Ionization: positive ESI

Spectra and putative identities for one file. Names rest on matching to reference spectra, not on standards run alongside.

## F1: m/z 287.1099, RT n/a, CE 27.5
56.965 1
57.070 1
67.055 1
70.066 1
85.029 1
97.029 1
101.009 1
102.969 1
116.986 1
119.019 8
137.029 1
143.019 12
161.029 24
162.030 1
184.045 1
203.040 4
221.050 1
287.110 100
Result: Not annotated.

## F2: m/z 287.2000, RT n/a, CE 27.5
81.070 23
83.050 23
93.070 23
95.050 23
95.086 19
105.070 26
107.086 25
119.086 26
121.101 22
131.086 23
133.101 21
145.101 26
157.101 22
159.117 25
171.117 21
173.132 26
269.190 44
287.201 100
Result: Composition C19H27O2+; not identified further.
Peak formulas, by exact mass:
  287.201 C19H27O2+ precursor
  269.190 C19H25O+ (H2O lost)
  173.132 C13H17+
  171.117 C13H15+
  159.117 C12H15+
  157.101 C12H13+
  145.101 C11H13+
  133.101 C10H13+
  131.086 C10H11+
  121.101 C9H13+
  119.086 C9H11+
  107.086 C8H11+
  105.070 C8H9+
  95.086 C7H11+
  95.050 C6H7O+
  93.070 C7H9+
  83.050 C5H7O+
  81.070 C6H9+
Possible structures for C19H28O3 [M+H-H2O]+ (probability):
  CCCCC1=C(C)C(O)(C=CC(C)=CC=O)C(C)(C)CC1=O, p=7%
  CC(C=CC1(O)C(C)=C(C(C)(C)C)C(=O)CC1(C)C)=CC=O, p=3%
  not listed, p=90%

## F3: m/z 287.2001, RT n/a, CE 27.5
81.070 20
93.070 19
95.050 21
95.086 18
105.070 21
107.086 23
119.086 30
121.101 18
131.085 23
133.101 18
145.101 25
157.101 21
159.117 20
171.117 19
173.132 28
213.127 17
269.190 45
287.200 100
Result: Composition C19H27O2+; not identified further.
Peak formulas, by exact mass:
  287.200 C19H27O2+ precursor
  269.190 C19H25O+ (H2O lost)
  213.127 C15H17O+ (C4H10O lost)
  173.132 C13H17+
  171.117 C13H15+
  159.117 C12H15+
  157.101 C12H13+
  145.101 C11H13+
  133.101 C10H13+
  131.085 C10H11+
  121.101 C9H13+
  119.086 C9H11+
  107.086 C8H11+
  105.070 C8H9+
  95.086 C7H11+
  95.050 C6H7O+
  93.070 C7H9+
  81.070 C6H9+
Possible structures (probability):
  CCCCC1=C(C)C(O)(C=CC(C)=CC=O)C(C)(C)CC1=O as [M+H-H2O]+, p=6%
  CC(C=CC1=C(C)C(=O)CC1(C)C)=CC=CC(C)=CCO as [M+H]+, p=5%
  not listed, p=89%

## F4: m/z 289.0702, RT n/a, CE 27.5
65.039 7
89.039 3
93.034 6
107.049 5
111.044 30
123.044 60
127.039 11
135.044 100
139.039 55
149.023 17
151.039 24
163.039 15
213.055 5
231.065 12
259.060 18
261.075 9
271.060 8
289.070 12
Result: Ion C15H13O6+, likely [M+H]+ of C15H12O6; structure open.
Peak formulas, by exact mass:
  289.070 C15H13O6+ precursor
  271.060 C15H11O5+ (H2O lost)
  261.075 C14H13O5+ (CO lost)
  259.060 C14H11O5+ (CH2O lost)
  231.065 C13H11O4+ (C2H2O2 lost)
  213.055 C13H9O3+ (C2H4O3 lost)
  163.039 C9H7O3+
  151.039 C8H7O3+
  149.023 C8H5O3+
  139.039 C7H7O3+
  135.044 C8H7O2+
  127.039 C6H7O3+
  123.044 C7H7O2+
  111.044 C6H7O2+
  107.049 C7H7O+
  93.034 C6H5O+
  65.039 C5H5+
Possible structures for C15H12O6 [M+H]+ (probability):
  2-(3,4-dihydroxyphenyl)-2H-chromene-3,5,7-triol, OC1=Cc2c(O)cc(O)cc2OC1c1ccc(O)c(O)c1, p=11%
  O=C1Oc2cc(O)cc(O)c2CC1c1ccc(O)cc1O, p=3%
  2-(2,6-dihydroxyphenyl)-5,7-dihydroxy-4H-chromen-3-one, O=C1Cc2c(O)cc(O)cc2OC1c1c(O)cccc1O, p=3%
  not listed, p=83%

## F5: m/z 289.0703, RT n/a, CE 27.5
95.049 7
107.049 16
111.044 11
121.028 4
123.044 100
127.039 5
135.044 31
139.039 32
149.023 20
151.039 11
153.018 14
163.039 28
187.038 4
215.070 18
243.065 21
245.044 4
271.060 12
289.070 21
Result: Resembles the [M+H]+ spectrum of Robinetin (O=c1c(O)c(-c2cc(O)c(O)c(O)c2)oc2cc(O)ccc12, m/z 303.0499); the precursor differs by +H2 -O. That gives C15H12O6 ([M+H]+). The link is tentative.
Peak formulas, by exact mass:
  289.070 C15H13O6+ precursor
  271.060 C15H11O5+ (H2O lost)
  243.065 C14H11O4+ (CH2O2 lost)
  215.070 C13H11O3+ (C2H2O3 lost)
  187.038 C11H7O3+
  163.039 C9H7O3+
  153.018 C7H5O4+
  151.039 C8H7O3+
  149.023 C8H5O3+
  139.039 C7H7O3+
  135.044 C8H7O2+
  123.044 C7H7O2+
  121.028 C7H5O2+
  111.044 C6H7O2+
  107.049 C7H7O+
  95.049 C6H7O+

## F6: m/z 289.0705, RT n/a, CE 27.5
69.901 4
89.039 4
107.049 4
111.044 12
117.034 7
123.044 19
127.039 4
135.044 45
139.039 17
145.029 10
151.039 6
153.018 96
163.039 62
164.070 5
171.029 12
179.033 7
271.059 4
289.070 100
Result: Ion C15H13O6+, likely [M+H]+ of C15H12O6; structure open.
Peak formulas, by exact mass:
  289.070 C15H13O6+ precursor
  179.033 C9H7O4+
  171.029 C7H7O5+
  163.039 C9H7O3+
  153.018 C7H5O4+
  151.039 C8H7O3+
  145.029 C9H5O2+
  139.039 C7H7O3+
  135.044 C8H7O2+
  127.039 C6H7O3+
  123.044 C7H7O2+
  117.034 C8H5O+
  111.044 C6H7O2+
  107.049 C7H7O+
  89.039 C7H5+
Possible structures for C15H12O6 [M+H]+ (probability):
  2',3,4,4',6'-pentahydroxychalcone, O=C(C=Cc1ccc(O)c(O)c1)c1c(O)cc(O)cc1O, p=14%
  Eriodictyol, O=C1CC(c2ccc(O)c(O)c2)Oc2cc(O)cc(O)c21, p=14%
  O=C1c2cc(O)cc(O)c2OCC1c1ccc(O)c(O)c1, p=8%
  not listed, p=64%

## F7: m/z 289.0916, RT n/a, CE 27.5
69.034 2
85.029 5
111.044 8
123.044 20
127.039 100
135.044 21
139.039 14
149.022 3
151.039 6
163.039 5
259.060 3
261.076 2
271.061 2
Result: Composition C12H17O8+; not identified further. Likely class: Organooxygen compounds.
Peak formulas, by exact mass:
  163.039 C9H7O3+
  151.039 C8H7O3+
  139.039 C7H7O3+
  135.044 C8H7O2+
  127.039 C6H7O3+
  123.044 C7H7O2+
  111.044 C6H7O2+
  85.029 C4H5O2+

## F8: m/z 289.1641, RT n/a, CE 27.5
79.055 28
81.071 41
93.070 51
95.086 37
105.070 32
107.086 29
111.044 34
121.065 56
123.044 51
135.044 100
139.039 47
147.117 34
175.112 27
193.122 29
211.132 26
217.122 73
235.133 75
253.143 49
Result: Ion C14H25O6+, likely [M+H]+ of C14H24O6; structure open.
Peak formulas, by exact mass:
  253.143 C14H21O4+ (2 H2O lost)
  235.133 C14H19O3+ (3 H2O lost)
  217.122 C14H17O2+ (H8O4 lost)
  211.132 C12H19O3+ (C2H6O3 lost)
  193.122 C12H17O2+ (C2H8O4 lost)
  175.112 C12H15O+
  147.117 C11H15+
  139.039 C7H7O3+
  135.044 C8H7O2+
  123.044 C7H7O2+
  121.065 C8H9O+
  111.044 C6H7O2+
  107.086 C8H11+
  105.070 C8H9+
  95.086 C7H11+
  93.070 C7H9+
  81.071 C6H9+
  79.055 C6H7+
Possible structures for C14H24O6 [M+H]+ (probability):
  3,10-dihydroxy-4,9-dimethyldodec-6-enedioic acid, CC(CC=CCC(C)C(O)CC(=O)O)C(O)CC(=O)O, p=29%
  not listed, p=71%

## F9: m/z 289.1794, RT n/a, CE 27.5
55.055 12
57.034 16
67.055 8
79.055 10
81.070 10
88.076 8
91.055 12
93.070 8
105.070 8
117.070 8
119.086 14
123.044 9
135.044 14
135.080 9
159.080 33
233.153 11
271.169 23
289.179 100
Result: Composition C18H25O3+; not identified further.
Peak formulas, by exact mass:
  289.179 C18H25O3+ precursor
  271.169 C18H23O2+ (H2O lost)
  233.153 C15H21O2+ (C3H4O lost)
  159.080 C11H11O+
  135.080 C9H11O+
  135.044 C8H7O2+
  123.044 C7H7O2+
  119.086 C9H11+
  117.070 C9H9+
  105.070 C8H9+
  93.070 C7H9+
  91.055 C7H7+
  81.070 C6H9+
  79.055 C6H7+
  67.055 C5H7+
  57.034 C3H5O+
  55.055 C4H7+

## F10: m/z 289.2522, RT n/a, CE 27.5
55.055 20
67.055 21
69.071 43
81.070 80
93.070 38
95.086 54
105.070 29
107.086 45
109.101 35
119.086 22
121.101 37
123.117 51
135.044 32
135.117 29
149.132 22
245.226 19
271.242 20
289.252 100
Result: Composition C20H33O+; not identified further.
Peak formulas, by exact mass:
  289.252 C20H33O+ precursor
  271.242 C20H31+ (H2O lost)
  245.226 C18H29+ (C2H4O lost)
  149.132 C11H17+
  135.117 C10H15+
  123.117 C9H15+
  121.101 C9H13+
  119.086 C9H11+
  109.101 C8H13+
  107.086 C8H11+
  105.070 C8H9+
  95.086 C7H11+
  93.070 C7H9+
  81.070 C6H9+
  69.071 C5H9+
  67.055 C5H7+
  55.055 C4H7+

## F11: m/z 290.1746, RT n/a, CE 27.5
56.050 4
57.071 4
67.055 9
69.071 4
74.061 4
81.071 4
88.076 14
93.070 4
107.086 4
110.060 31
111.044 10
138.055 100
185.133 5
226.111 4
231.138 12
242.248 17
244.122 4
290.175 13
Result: Composition C17H24NO3+; not identified further.
Peak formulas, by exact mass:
  290.175 C17H24NO3+ precursor
  231.138 C15H19O2+ (C2H5NO lost)
  185.133 C14H17+
  138.055 C7H8NO2+
  111.044 C6H7O2+
  110.060 C6H8NO+
  107.086 C8H11+
  88.076 C4H10NO+
  81.071 C6H9+
  69.071 C5H9+
  67.055 C5H7+
  56.050 C3H6N+

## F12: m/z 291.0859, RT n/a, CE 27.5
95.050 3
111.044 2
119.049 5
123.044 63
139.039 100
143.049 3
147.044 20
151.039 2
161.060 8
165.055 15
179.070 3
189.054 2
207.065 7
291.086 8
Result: epicatechin, C15H14O6, [M+H]+, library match (level 2). SMILES O1c2cc(O)cc(O)c2CC(O)C1c1ccc(O)c(O)c1 Could also be 3`,4,4`,5,7-Pentahydroxyflavan (Oc1cc(O)c2c(c1)OC(c1ccc(O)c(O)c1)CC2O).
Peak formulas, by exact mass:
  291.086 C15H15O6+ precursor
  207.065 C11H11O4+ (C4H4O2 lost)
  189.054 C11H9O3+
  179.070 C10H11O3+
  165.055 C9H9O3+
  161.060 C10H9O2+
  151.039 C8H7O3+
  147.044 C9H7O2+
  143.049 C10H7O+
  139.039 C7H7O3+
  123.044 C7H7O2+
  119.049 C8H7O+
  111.044 C6H7O2+
  95.050 C6H7O+

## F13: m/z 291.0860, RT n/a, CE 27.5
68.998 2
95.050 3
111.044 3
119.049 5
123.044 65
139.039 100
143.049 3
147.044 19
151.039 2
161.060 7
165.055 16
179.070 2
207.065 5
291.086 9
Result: C15H14O6, seen as [M+H]+. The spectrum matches epicatechin, Oc1cc(O)c2c(c1)OC(c1ccc(O)c(O)c1)C(O)C2 (MSI level 2). The spectrum does not separate it from 3`,4,4`,5,7-Pentahydroxyflavan (Oc1cc(O)c2c(c1)OC(c1ccc(O)c(O)c1)CC2O). Compound class: Phenylpropanoids and polyketides / Flavonoids.
Peak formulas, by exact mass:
  291.086 C15H15O6+ precursor
  207.065 C11H11O4+ (C4H4O2 lost)
  179.070 C10H11O3+
  165.055 C9H9O3+
  161.060 C10H9O2+
  151.039 C8H7O3+
  147.044 C9H7O2+
  143.049 C10H7O+
  139.039 C7H7O3+
  123.044 C7H7O2+
  119.049 C8H7O+
  111.044 C6H7O2+
  95.050 C6H7O+
  68.998 C3HO2+

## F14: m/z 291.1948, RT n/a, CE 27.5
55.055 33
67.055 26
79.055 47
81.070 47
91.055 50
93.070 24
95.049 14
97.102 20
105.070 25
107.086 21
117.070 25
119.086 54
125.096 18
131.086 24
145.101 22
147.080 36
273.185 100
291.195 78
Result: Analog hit: FA 18:2;O3 | [M+H-2H2O]+ | delta -2.0157 | -H2. Ion formula C18H27O3+. The link is tentative.
Peak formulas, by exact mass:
  291.195 C18H27O3+ precursor
  273.185 C18H25O2+ (H2O lost)
  147.080 C10H11O+
  145.101 C11H13+
  131.086 C10H11+
  125.096 C8H13O+
  119.086 C9H11+
  117.070 C9H9+
  107.086 C8H11+
  105.070 C8H9+
  97.102 C7H13+
  95.049 C6H7O+
  93.070 C7H9+
  91.055 C7H7+
  81.070 C6H9+
  79.055 C6H7+
  67.055 C5H7+
  55.055 C4H7+

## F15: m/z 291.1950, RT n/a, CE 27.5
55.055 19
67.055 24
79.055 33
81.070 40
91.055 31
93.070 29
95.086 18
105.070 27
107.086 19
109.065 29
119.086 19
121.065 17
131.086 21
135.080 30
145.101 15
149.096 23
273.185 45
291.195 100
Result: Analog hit: FA 18:3;O2 | [M+H-H2O]+ | delta -2.0157 | -H2. Ion formula C18H27O3+. The scaffold is a hypothesis.
Peak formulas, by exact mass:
  291.195 C18H27O3+ precursor
  273.185 C18H25O2+ (H2O lost)
  149.096 C10H13O+
  145.101 C11H13+
  135.080 C9H11O+
  131.086 C10H11+
  121.065 C8H9O+
  119.086 C9H11+
  109.065 C7H9O+
  107.086 C8H11+
  105.070 C8H9+
  95.086 C7H11+
  93.070 C7H9+
  91.055 C7H7+
  81.070 C6H9+
  79.055 C6H7+
  67.055 C5H7+
  55.055 C4H7+

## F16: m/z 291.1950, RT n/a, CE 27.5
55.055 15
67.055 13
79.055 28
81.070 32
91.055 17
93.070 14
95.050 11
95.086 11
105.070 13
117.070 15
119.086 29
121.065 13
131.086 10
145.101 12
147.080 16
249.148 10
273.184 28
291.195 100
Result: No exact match. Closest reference: FA 18:3;O2 ([M+H-H2O]+ 293.2111), shifted by -2.0157 (-H2). Ion formula C18H27O3+. The scaffold is a hypothesis.
Peak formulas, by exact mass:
  291.195 C18H27O3+ precursor
  273.184 C18H25O2+ (H2O lost)
  147.080 C10H11O+
  145.101 C11H13+
  131.086 C10H11+
  121.065 C8H9O+
  119.086 C9H11+
  117.070 C9H9+
  105.070 C8H9+
  95.086 C7H11+
  95.050 C6H7O+
  93.070 C7H9+
  91.055 C7H7+
  81.070 C6H9+
  79.055 C6H7+
  67.055 C5H7+
  55.055 C4H7+

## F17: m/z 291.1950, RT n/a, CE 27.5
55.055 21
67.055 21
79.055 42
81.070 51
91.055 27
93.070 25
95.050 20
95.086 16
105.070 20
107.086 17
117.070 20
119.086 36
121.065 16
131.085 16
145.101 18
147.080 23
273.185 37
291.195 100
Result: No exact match. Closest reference: FA 18:2;O3 ([M+H-2H2O]+ 293.2111), shifted by -2.0157 (-H2). That gives C18H27O3+. The formula is firmer than the structure.
Peak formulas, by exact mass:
  291.195 C18H27O3+ precursor
  273.185 C18H25O2+ (H2O lost)
  147.080 C10H11O+
  145.101 C11H13+
  131.085 C10H11+
  121.065 C8H9O+
  119.086 C9H11+
  117.070 C9H9+
  107.086 C8H11+
  105.070 C8H9+
  95.086 C7H11+
  95.050 C6H7O+
  93.070 C7H9+
  91.055 C7H7+
  81.070 C6H9+
  79.055 C6H7+
  67.055 C5H7+
  55.055 C4H7+

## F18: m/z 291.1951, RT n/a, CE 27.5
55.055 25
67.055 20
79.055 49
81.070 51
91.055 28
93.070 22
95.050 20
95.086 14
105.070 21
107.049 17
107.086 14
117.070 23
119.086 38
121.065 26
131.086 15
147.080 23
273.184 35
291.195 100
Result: Composition C18H27O3+; not identified further.
Peak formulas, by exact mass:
  291.195 C18H27O3+ precursor
  273.184 C18H25O2+ (H2O lost)
  147.080 C10H11O+
  131.086 C10H11+
  121.065 C8H9O+
  119.086 C9H11+
  117.070 C9H9+
  107.086 C8H11+
  107.049 C7H7O+
  105.070 C8H9+
  95.086 C7H11+
  95.050 C6H7O+
  93.070 C7H9+
  91.055 C7H7+
  81.070 C6H9+
  79.055 C6H7+
  67.055 C5H7+
  55.055 C4H7+

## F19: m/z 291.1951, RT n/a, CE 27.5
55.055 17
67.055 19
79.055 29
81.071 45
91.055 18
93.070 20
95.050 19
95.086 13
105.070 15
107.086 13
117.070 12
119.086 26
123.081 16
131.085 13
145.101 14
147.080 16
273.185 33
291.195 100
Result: Composition C18H27O3+; not identified further.
Peak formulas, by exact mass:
  291.195 C18H27O3+ precursor
  273.185 C18H25O2+ (H2O lost)
  147.080 C10H11O+
  145.101 C11H13+
  131.085 C10H11+
  123.081 C8H11O+
  119.086 C9H11+
  117.070 C9H9+
  107.086 C8H11+
  105.070 C8H9+
  95.086 C7H11+
  95.050 C6H7O+
  93.070 C7H9+
  91.055 C7H7+
  81.071 C6H9+
  79.055 C6H7+
  67.055 C5H7+
  55.055 C4H7+

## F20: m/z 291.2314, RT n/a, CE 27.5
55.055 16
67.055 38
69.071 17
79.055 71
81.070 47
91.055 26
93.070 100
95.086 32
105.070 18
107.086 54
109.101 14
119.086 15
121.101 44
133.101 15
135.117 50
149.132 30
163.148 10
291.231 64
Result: Composition C19H31O2+; not identified further. Likely class: Fatty Acyls.
Peak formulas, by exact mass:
  291.231 C19H31O2+ precursor
  163.148 C12H19+
  149.132 C11H17+
  135.117 C10H15+
  133.101 C10H13+
  121.101 C9H13+
  119.086 C9H11+
  109.101 C8H13+
  107.086 C8H11+
  105.070 C8H9+
  95.086 C7H11+
  93.070 C7H9+
  91.055 C7H7+
  81.070 C6H9+
  79.055 C6H7+
  69.071 C5H9+
  67.055 C5H7+
  55.055 C4H7+

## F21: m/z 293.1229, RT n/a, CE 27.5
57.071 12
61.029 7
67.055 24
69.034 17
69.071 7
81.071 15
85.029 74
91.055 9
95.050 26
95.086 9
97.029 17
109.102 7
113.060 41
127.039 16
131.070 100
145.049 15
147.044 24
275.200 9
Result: Ion C12H21O8+, likely [M+H]+ of C12H20O8; structure open.
Peak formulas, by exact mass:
  147.044 C9H7O2+
  145.049 C6H9O4+
  131.070 C6H11O3+
  127.039 C6H7O3+
  113.060 C6H9O2+
  109.102 C8H13+
  97.029 C5H5O2+
  95.086 C7H11+
  95.050 C6H7O+
  91.055 C7H7+
  85.029 C4H5O2+
  81.071 C6H9+
  69.071 C5H9+
  69.034 C4H5O+
  67.055 C5H7+
  61.029 C2H5O2+
  57.071 C4H9+
Possible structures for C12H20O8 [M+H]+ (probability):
  CC1(C)COC(=O)C1OC1OC(CO)C(O)C(O)C1O, p=20%
  not listed, p=80%

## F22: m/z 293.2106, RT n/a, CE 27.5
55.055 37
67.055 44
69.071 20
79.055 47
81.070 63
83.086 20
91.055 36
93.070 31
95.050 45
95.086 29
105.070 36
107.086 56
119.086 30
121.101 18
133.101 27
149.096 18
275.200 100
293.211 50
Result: Composition C18H29O3+; not identified further. Likely class: Fatty Acyls.
Peak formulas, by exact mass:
  293.211 C18H29O3+ precursor
  275.200 C18H27O2+ (H2O lost)
  149.096 C10H13O+
  133.101 C10H13+
  121.101 C9H13+
  119.086 C9H11+
  107.086 C8H11+
  105.070 C8H9+
  95.086 C7H11+
  95.050 C6H7O+
  93.070 C7H9+
  91.055 C7H7+
  83.086 C6H11+
  81.070 C6H9+
  79.055 C6H7+
  69.071 C5H9+
  67.055 C5H7+
  55.055 C4H7+

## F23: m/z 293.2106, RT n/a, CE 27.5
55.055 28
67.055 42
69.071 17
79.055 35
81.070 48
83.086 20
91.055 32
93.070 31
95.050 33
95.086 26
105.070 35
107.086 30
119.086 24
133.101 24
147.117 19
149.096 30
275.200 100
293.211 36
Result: Composition C18H29O3+; not identified further. Likely class: Fatty Acyls.
Peak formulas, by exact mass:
  293.211 C18H29O3+ precursor
  275.200 C18H27O2+ (H2O lost)
  149.096 C10H13O+
  147.117 C11H15+
  133.101 C10H13+
  119.086 C9H11+
  107.086 C8H11+
  105.070 C8H9+
  95.086 C7H11+
  95.050 C6H7O+
  93.070 C7H9+
  91.055 C7H7+
  83.086 C6H11+
  81.070 C6H9+
  79.055 C6H7+
  69.071 C5H9+
  67.055 C5H7+
  55.055 C4H7+

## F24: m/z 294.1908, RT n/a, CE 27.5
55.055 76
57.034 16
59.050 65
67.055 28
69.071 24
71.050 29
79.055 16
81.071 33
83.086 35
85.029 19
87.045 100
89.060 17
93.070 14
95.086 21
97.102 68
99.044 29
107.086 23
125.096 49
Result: Ion C13H28NO6+, likely [M+NH4]+ of C13H24O6; structure open.
Peak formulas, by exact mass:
  125.096 C8H13O+
  107.086 C8H11+
  99.044 C5H7O2+
  97.102 C7H13+
  95.086 C7H11+
  93.070 C7H9+
  89.060 C4H9O2+
  87.045 C4H7O2+
  85.029 C4H5O2+
  83.086 C6H11+
  81.071 C6H9+
  79.055 C6H7+
  71.050 C4H7O+
  69.071 C5H9+
  67.055 C5H7+
  59.050 C3H7O+
  57.034 C3H5O+
  55.055 C4H7+

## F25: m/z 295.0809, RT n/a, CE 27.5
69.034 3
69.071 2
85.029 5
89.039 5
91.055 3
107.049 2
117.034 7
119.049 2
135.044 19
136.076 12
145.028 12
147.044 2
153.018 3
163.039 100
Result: Composition C14H15O7+; not identified further.
Peak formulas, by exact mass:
  163.039 C9H7O3+
  145.028 C9H5O2+
  135.044 C8H7O2+
  117.034 C8H5O+
  89.039 C7H5+
  85.029 C4H5O2+

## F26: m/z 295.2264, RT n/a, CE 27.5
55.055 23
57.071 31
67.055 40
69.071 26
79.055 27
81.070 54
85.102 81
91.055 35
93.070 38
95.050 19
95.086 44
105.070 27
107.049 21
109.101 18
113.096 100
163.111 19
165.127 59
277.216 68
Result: Composition C18H31O3+; not identified further.
Peak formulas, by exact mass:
  277.216 C18H29O2+ (H2O lost)
  165.127 C11H17O+
  163.111 C11H15O+
  113.096 C7H13O+
  109.101 C8H13+
  107.049 C7H7O+
  105.070 C8H9+
  95.086 C7H11+
  95.050 C6H7O+
  93.070 C7H9+
  91.055 C7H7+
  85.102 C6H13+
  81.070 C6H9+
  79.055 C6H7+
  69.071 C5H9+
  67.055 C5H7+
  57.071 C4H9+
  55.055 C4H7+
Possible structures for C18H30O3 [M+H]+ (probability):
  8-(5-hexylfuran-2-yl)octanoic acid, CCCCCCc1ccc(CCCCCCCC(=O)O)o1, p=23%
  not listed, p=77%

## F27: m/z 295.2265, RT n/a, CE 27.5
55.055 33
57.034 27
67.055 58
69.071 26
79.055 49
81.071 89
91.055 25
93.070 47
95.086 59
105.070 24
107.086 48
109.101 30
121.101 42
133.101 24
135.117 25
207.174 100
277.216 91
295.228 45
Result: Composition C18H31O3+; not identified further.
Peak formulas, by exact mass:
  295.228 C18H31O3+ precursor
  277.216 C18H29O2+ (H2O lost)
  207.174 C14H23O+ (C4H8O2 lost)
  135.117 C10H15+
  133.101 C10H13+
  121.101 C9H13+
  109.101 C8H13+
  107.086 C8H11+
  105.070 C8H9+
  95.086 C7H11+
  93.070 C7H9+
  91.055 C7H7+
  81.071 C6H9+
  79.055 C6H7+
  69.071 C5H9+
  67.055 C5H7+
  57.034 C3H5O+
  55.055 C4H7+

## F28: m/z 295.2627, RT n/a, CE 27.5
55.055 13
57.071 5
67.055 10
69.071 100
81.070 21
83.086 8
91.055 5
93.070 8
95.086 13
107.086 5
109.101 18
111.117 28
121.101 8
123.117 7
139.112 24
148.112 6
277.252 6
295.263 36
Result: Composition C19H35O2+; not identified further.
Peak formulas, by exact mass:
  295.263 C19H35O2+ precursor
  277.252 C19H33O+ (H2O lost)
  139.112 C9H15O+
  123.117 C9H15+
  121.101 C9H13+
  111.117 C8H15+
  109.101 C8H13+
  107.086 C8H11+
  95.086 C7H11+
  93.070 C7H9+
  91.055 C7H7+
  83.086 C6H11+
  81.070 C6H9+
  69.071 C5H9+
  67.055 C5H7+
  57.071 C4H9+
  55.055 C4H7+

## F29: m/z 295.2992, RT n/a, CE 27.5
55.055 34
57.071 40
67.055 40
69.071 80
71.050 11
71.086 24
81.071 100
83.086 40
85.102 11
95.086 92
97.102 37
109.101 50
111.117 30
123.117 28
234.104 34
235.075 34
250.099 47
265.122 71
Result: Composition C20H39O+; not identified further.
Peak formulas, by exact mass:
  123.117 C9H15+
  111.117 C8H15+
  109.101 C8H13+
  97.102 C7H13+
  95.086 C7H11+
  85.102 C6H13+
  83.086 C6H11+
  81.071 C6H9+
  71.086 C5H11+
  71.050 C4H7O+
  69.071 C5H9+
  67.055 C5H7+
  57.071 C4H9+
  55.055 C4H7+
